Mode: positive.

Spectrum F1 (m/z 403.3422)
big peaks (>20%): 284.270 385.331 [C23H45O4+] | mid-size peaks (5-20%): 329.228 342.960 385.353 | small peaks (<5%): 57.073 83.049 121.102 259.151 316.992
Which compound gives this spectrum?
Likely formula C23H46O5 ([M+H]+, ion C23H47O5+). Likely class: Fatty Acyls. Eluted at 3.5 min.
Possible structures for C23H46O5 [M+H]+ (probability): [3-hydroxy-2,2-bis(hydroxymethyl)propyl] octadecanoate, CCCCCCCCCCCCCCCCCC(=O)OCC(CO)(CO)CO, p=16%; CC(CCC(C(=O)OCC(CO)(CO)CO)C(C)CC(C)(C)C)CC(C)(C)C, p=4%; not listed, p=80%

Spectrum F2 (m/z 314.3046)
big peaks (>20%): 91.054 [C7H7+] 149.023 150.026 296.294 [C19H38NO+] 314.305 [precursor] | mid-size peaks (5-20%): 92.058 206.087 279.228 297.241 297.280 [C19H37O2+] | small peaks (<5%): 69.067 86.061 [C4H8NO+] 104.071 [C4H10NO2+] 261.224
Best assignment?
Likely formula C19H39NO2 ([M+H]+, ion C19H40NO2+). Eluted at 3.7 min.
Possible structures for C19H39NO2 [M+H]+ (probability): 3-hydroxytetradecanoyl amylamine, CCCCCCCCCCCC(O)CC(=O)NCCCCC, p=8%; Heptadecanoyl Ethanolamide, CCCCCCCCCCCCCCCCC(=O)NCCO, p=3%; not listed, p=89%

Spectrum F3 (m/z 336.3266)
big peaks (>20%): 319.299 [C22H39O+] 336.326 [precursor] | mid-size peaks (5-20%): 81.070 [C6H9+] 95.086 [C7H11+] 301.289 [C22H37+] | small peaks (<5%): 55.056 69.071 83.086 [C6H11+] 97.101 [C7H13+] 109.101 [C8H13+] 121.101 [C9H13+] 123.116 [C9H15+] 133.101 [C10H13+] 135.116 [C10H15+]
What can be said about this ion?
Ion formula C22H42NO+; adduct and structure open. Eluted at 3.8 min.

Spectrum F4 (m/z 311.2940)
big peaks (>20%): 239.237 [C16H31O+] 311.294 [precursor] | mid-size peaks (5-20%): 57.071 57.087 71.087 85.102 [C6H13+] 95.085 [C7H11+] 109.102 [C8H13+] | small peaks (<5%): 67.056 69.073 81.071 [C6H9+] 83.085 [C6H11+] 208.926 219.209
Best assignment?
Ion formula C20H39O2+; adduct and structure open. Eluted at 3.9 min.

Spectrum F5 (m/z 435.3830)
big peaks (>20%): 417.372 [C28H49O2+] 435.380 [precursor] | mid-size peaks (5-20%): 95.086 [C7H11+] 399.364 [C28H47O+] | small peaks (<5%): 93.070 [C7H9+] 119.083 123.116 [C9H15+] 135.115 139.113 184.078 247.242 319.259 417.338 417.406
What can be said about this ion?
Ion formula C28H51O3+; adduct and structure open. Eluted at 4.0 min.

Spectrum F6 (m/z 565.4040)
big peaks (>20%): 565.403 [precursor] | small peaks (<5%): 133.100 [C10H13+] 137.094 145.099 157.101 [C12H13+] 195.114 283.205 [C20H27O+] 295.207 [C21H27O+] 335.237 [C24H31O+] 361.253 [C26H33O+] 419.292 [C29H39O2+] 427.299 [C31H39O+] 485.338 [C34H45O2+] 547.397
Which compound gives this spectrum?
Ion formula C40H53O2+; adduct and structure open. Likely class: Prenol lipids. Eluted at 4.4 min.

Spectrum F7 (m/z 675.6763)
big peaks (>20%): 338.342 [C22H44NO+] 675.677 [precursor] | mid-size peaks (5-20%): 303.304 [C22H39+] 321.315 [C22H41O+] | small peaks (<5%): 184.073
What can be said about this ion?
Ion formula C44H87N2O2+; adduct and structure open. Likely class: Fatty Acyls. Eluted at 4.5 min.

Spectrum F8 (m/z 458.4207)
big peaks (>20%): 458.421 [precursor] | mid-size peaks (5-20%): 174.149 [C9H20NO2+] 325.309 [C21H41O2+] | small peaks (<5%): 57.073 98.097 [C6H12N+] 116.109 156.138 [C9H18NO+] 267.266 [C18H35O+] 301.152 315.186 398.896 423.383 [C27H51O3+] 440.414
Identity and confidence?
Likely formula C27H55NO4 ([M+H]+, ion C27H56NO4+). Likely class: Fatty Acyls. Eluted at 5.0 min.
Possible structures for C27H55NO4 [M+H]+ (probability): CCCCCCCCCCCCCCCCCC(=O)OC(C)CN(CC(C)O)CC(C)O (in silico), p=10%; not listed, p=90%

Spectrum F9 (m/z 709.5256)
big peaks (>20%): 526.459 650.452 [C35H66NNaO6P+] 709.526 [precursor] | small peaks (<5%): 88.112 146.982 486.471
Which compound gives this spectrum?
[M+Na]+ of SM 33:2;O2, C38H75N2O6P. Eluted at 5.0 min.

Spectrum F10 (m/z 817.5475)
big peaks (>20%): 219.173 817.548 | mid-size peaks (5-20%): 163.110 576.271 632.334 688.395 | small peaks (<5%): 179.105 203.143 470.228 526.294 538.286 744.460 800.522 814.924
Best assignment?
Unassigned. Eluted at 5.0 min.

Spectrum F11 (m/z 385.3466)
big peaks (>20%): 367.335 [C27H43+] 385.346 [precursor] | mid-size peaks (5-20%): 109.064 [C7H9O+] | small peaks (<5%): 97.064 [C6H9O+] 111.045 119.084 143.068 145.099 203.143 [C14H19O+] 227.176 241.193 [C18H25+] 353.308 364.738 367.259
What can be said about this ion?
Ion formula C27H45O+; adduct and structure open. Likely class: Steroids and steroid derivatives. Eluted at 5.1 min.
Possible structures (probability): Vitamin D3, C=C1CCC(O)CC1=CC=C1CCCC2(C)C1CCC2C(C)CCCC(C)C as [M+H]+, p=7%; 4beta-hydroxy-cholesterol (LMST01010014), CC(C)CCCC(C)C1CCC2C3CC=C4C(O)C(O)CCC4(C)C3CCC12C as [M+H-H2O]+, p=4%; not listed, p=89%

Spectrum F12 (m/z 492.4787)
big peaks (>20%): 236.236 [C16H30N+] 264.267 [C18H34N+] 492.477 [precursor] | mid-size peaks (5-20%): 224.235 254.248 [C16H32NO+] 282.279 [C18H36NO+] 363.171 462.461 474.466 [C32H60NO+] 475.296 | small peaks (<5%): 252.269 [C17H34N+] 307.105 419.233 490.909
Identity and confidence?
Ion formula C32H62NO2+; adduct and structure open. Likely class: Sphingolipids. Eluted at 5.2 min.

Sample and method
Sample origin: Homo sapiens
Preparation in this study: Serum lipid extraction.
This injection: clinical group: benign multiple sclerosis; material: serum; method: LC-QTOF positive mode
Data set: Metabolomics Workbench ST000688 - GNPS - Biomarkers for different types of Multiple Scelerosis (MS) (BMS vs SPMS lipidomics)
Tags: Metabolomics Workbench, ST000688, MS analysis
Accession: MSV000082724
